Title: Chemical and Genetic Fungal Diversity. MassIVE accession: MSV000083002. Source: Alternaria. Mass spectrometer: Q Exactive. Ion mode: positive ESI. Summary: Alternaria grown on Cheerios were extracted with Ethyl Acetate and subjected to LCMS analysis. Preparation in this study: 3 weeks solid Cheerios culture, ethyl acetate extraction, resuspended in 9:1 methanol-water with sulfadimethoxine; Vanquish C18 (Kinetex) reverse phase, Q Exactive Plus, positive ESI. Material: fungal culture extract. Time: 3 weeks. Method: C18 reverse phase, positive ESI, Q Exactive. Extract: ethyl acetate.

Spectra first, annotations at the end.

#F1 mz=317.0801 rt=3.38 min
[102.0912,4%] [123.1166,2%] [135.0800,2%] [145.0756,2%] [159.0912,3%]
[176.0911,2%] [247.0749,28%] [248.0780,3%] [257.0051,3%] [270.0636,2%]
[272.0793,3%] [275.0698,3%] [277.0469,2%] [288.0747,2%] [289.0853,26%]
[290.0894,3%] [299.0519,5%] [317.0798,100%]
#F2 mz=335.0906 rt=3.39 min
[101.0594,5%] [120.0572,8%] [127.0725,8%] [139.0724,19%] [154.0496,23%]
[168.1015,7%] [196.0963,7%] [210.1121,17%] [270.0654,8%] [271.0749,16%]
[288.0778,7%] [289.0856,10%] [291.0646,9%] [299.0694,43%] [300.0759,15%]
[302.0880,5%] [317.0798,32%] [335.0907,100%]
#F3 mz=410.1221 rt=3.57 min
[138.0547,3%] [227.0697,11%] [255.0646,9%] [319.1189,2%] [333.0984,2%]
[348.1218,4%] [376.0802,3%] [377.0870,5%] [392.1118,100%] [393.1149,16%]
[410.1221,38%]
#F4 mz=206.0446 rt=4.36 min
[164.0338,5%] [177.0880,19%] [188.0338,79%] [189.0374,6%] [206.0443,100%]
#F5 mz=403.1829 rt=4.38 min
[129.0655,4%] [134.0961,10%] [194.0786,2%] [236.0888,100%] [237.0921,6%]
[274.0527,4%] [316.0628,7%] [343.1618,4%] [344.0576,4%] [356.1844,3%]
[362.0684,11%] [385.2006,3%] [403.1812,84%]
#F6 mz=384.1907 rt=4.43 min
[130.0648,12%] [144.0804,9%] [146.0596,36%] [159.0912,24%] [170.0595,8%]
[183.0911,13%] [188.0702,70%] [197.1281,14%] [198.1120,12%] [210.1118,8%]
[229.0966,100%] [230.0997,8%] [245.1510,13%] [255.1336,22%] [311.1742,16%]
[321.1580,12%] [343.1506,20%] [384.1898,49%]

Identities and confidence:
F1 (317.0801): Composition C20H13O4+; not identified further.
F2 (335.0906): Peaks explained: 317.0798 C20H13O4+, 299.0694 C20H11O3+, 271.0749 C19H11O2+. Composition C20H15O5+; not identified further. (p = 0.95).
Candidates, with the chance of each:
Truncatone D, O=C1CC(O)C2c3c(ccc(O)c31)-c1cc(O)c3c(O)cccc3c12 as [M+H]+, p=0.06
stemphyperylenol, O=C1CC(O)C2c3ccc(O)c4c3C(c3ccc(O)c1c32)C(O)CC4=O as [M+H-H2O]+, p=0.05
something else, p=0.89
F3 (410.1221): Ion formula probably C22H20NO7+.
F4 (206.0446): Ion formula probably C10H8NO4+.
F5 (403.1829): Composition C19H28N2NaO6+; not identified further. This ion alone may not settle the call. (p = 0.92)
F6 (384.1907): Main product ions: 229.0966 C13H13N2O2+, 188.0702 C11H10NO2+, 159.0912 C10H11N2+, 146.0596 C9H8NO+. Likely formula C21H25N3O4 ([M+H]+, ion C21H26N3O4+). (p = 0.93)
